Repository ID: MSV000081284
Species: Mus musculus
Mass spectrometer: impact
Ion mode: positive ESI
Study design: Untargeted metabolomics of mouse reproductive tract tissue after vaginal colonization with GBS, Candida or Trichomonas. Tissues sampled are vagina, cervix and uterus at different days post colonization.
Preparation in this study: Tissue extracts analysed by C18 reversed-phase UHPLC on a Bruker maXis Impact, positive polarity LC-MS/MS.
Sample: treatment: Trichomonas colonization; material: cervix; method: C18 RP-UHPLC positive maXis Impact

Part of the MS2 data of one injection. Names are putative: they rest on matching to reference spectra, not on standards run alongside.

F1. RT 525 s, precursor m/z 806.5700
86.0979 23
146.9837 138
184.0749 999 C5H15NO4P+
185.0799 47
603.5375 30
625.5151 64
626.5172 21
745.4804 26
747.4996 23
749.5131 75 C43H74O8P+ (C3H7N lost)
750.5153 24
804.5579 24
806.5714 63 C46H81NO8P+ precursor
Assignment: Likely formula C46H80NO8P ([M+H]+, ion C46H81NO8P+). Class: Glycerophospholipids.

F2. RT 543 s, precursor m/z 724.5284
95.0871 65 C7H11+
119.0871 79 C9H11+
120.9673 66
121.1031 93 C9H13+
123.1195 62
129.0579 80
135.1168 95 C10H15+
146.9812 76
164.0084 63
184.0753 495 C5H15NO4P+
203.1815 97 C15H23+
226.9538 103
252.8804 80
266.2848 163 C18H36N+
269.2249 82
279.2687 212 C19H35O+
311.2984 178 C20H39O2+
337.2756 101 C21H37O3+
339.2928 185 C21H39O3+
339.3264 79 C22H43O2+
361.2753 999 C23H37O3+
362.2824 343 C19H41NO3P+
364.2622 142 C18H39NO4P+
365.2760 82
388.8535 81
542.4831 65
544.5117 77 C36H66NO2+ (C5H9O5P lost)
583.5105 120 C39H67O3+ (C2H8NO4P lost)
585.5240 96
627.5352 63
666.4839 94
681.4726 55
682.4941 68
721.4822 74
722.8134 125
724.5248 87
Assignment: The ion is C41H75NO7P+. Class: Glycerophospholipids.

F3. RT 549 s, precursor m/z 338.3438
69.0712 424 C5H9+
71.0871 160 C5H11+
81.0723 289
83.0874 999 C6H11+
85.1031 166 C6H13+
86.0614 258 C4H8NO+
93.0718 316 C7H9+
95.0868 571 C7H11+
97.0666 431 C6H9O+
97.1027 857 C7H13+
100.0775 490 C5H10NO+
107.0878 446 C8H11+
109.1021 300 C8H13+
111.0828 403
111.1188 199 C8H15+
114.0930 529 C6H12NO+
121.1020 752 C9H13+
123.1200 254
125.0973 353 C8H13O+
128.1091 407 C7H14NO+
135.1186 786 C10H15+
137.1315 183
139.1127 303 C9H15O+ (C13H29N lost)
142.1239 314 C8H16NO+ (C14H28 lost)
149.1346 426 C11H17+ (C11H27NO lost)
153.1308 293
156.1382 242
163.1504 340 C12H19+ (C10H25NO lost)
167.1469 213
177.1674 130
205.1959 131
212.2030 151 C13H26NO+ (C9H18 lost)
296.3338 254
303.3061 317 C22H39+ (H2O + NH3 lost)
321.3173 414 C22H41O+ (NH3 lost)
338.3434 692 C22H44NO+ precursor
Assignment: C22H43NO, seen as [M+H]+: FA 22:1 amide. Double-bond position and branching are not determined. Belongs to fatty acid amide.

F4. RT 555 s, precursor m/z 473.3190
109.1029 41 C8H13+
184.8912 74
249.0711 228
305.1325 451 C17H22O3P+ (C12H24 lost)
306.1327 81
361.1947 999 C21H30O3P+ (C8H16 lost)
362.1990 274
417.2598 188 C25H38O3P+ (C4H8 lost)
418.2588 58
471.3431 60
473.3254 65 C29H46O3P+ precursor
Assignment: Likely formula C29H45O3P ([M+H]+, ion C29H46O3P+). Class: Benzene and substituted derivatives.
Ranked candidates for C29H45O3P [M+H]+: CC(C)(C)c1ccc(OP(C)(=O)Oc2ccc(C(C)(C)C)cc2C(C)(C)C)c(C(C)(C)C)c1: 25%; bis(2,4-ditert-butylphenyl) methyl phosphite, COP(Oc1ccc(C(C)(C)C)cc1C(C)(C)C)Oc1ccc(C(C)(C)C)cc1C(C)(C)C: 14%; Cc1cc(C(C)(C)C)c(OP(O)Oc2ccc(C(C)(C)C)cc2C(C)(C)C)c(C(C)(C)C)c1: 11%; not listed: 50%

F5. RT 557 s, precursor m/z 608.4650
86.0980 44 C5H12N+
104.1079 269 C5H14NO+
124.9995 29
184.0749 999 C5H15NO4P+
185.0786 67
200.9569 48
258.1061 22
425.4050 25
590.4573 55 C32H65NO6P+ (H2O lost)
591.4510 21
605.4053 69
605.7363 90
606.0718 67
606.4153 35
608.4660 353 C32H67NO7P+ precursor
Assignment: Level 3: LPC 24:0 | C32H66NO7P | [M+H]+.

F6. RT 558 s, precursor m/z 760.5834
125.0022 27
146.9837 55
184.0752 999 C5H15NO4P+
185.0790 72
577.5214 34
698.4900 26
757.5255 118
758.0253 105
758.5242 66
760.5840 79 C42H83NO8P+ precursor
Assignment: Lipid PC 34:1 (C42H82NO8P, [M+H]+); chains and positions are not fixed.

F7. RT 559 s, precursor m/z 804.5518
86.0997 44
146.9835 326 C2H5NaO4P+
184.0751 999
185.0788 31
226.9523 33
313.2742 24
599.5055 69
603.5310 24
621.4863 445
622.4918 157
623.4948 45
625.5150 53
745.4769 279
746.4783 160 C40H70NNaO8P+ (C4H10 lost)
747.4979 35
749.5134 44
801.5460 27
802.0501 32
802.5657 28
804.5523 418 C44H80NNaO8P+ precursor
Assignment: The ion is C44H80NNaO8P+. Class: Glycerophospholipids.

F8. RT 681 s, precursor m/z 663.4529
90.9798 67
129.9882 56
158.9650 119
226.9535 416
255.9380 54
265.9636 159
383.1421 126 C22H24O4P+
439.2066 380 C26H32O4P+
440.2095 85
441.2058 51
495.1966 50
495.2677 999 C30H40O4P+ (C12H24 lost)
496.2183 33
496.2721 481
497.2701 67
551.2629 58
551.3315 848 C34H48O4P+ (C8H16 lost)
552.3349 338
553.3369 64
607.3911 576
608.3934 254
663.4523 233 C42H64O4P+ precursor
Assignment: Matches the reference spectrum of Tris(2,4-di-tert-butylphenyl)phosphate. Formula C42H63O4P, ion [M+H]+, structure CC(C)(C)c1ccc(OP(=O)(Oc2ccc(C(C)(C)C)cc2C(C)(C)C)Oc2ccc(C(C)(C)C)cc2C(C)(C)C)c(C(C)(C)C)c1. Compound class: Organic acids and derivatives > Organic phosphoric acids and derivatives.

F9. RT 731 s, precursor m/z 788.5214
81.0739 33
90.9772 46
95.0888 30
120.9680 97
158.9645 150
164.0100 150 C2H8NNaO4P+
184.0750 999
185.0780 41
226.9537 869
243.9419 208
265.2540 37
267.2693 33
294.9418 35
311.9311 31
339.2898 54
362.9267 143
379.9172 110
430.9161 69
447.9069 75
515.8941 32
603.5369 138
604.5397 67
605.5497 349
606.5520 93
625.5204 32
645.4882 31
647.4965 174
648.5080 70 C42H66NO4+ (CH10NaO4P lost)
649.5137 46
733.5193 31
745.4758 92
746.4780 62 C40H70NNaO8P+ (C3H6 lost)
784.4874 39
785.4897 77
786.6026 97
788.5202 162 C43H76NNaO8P+ precursor
Assignment: The ion is C43H76NNaO8P+. Class: Glycerophospholipids. Another ion of the same compound would help confirm this.
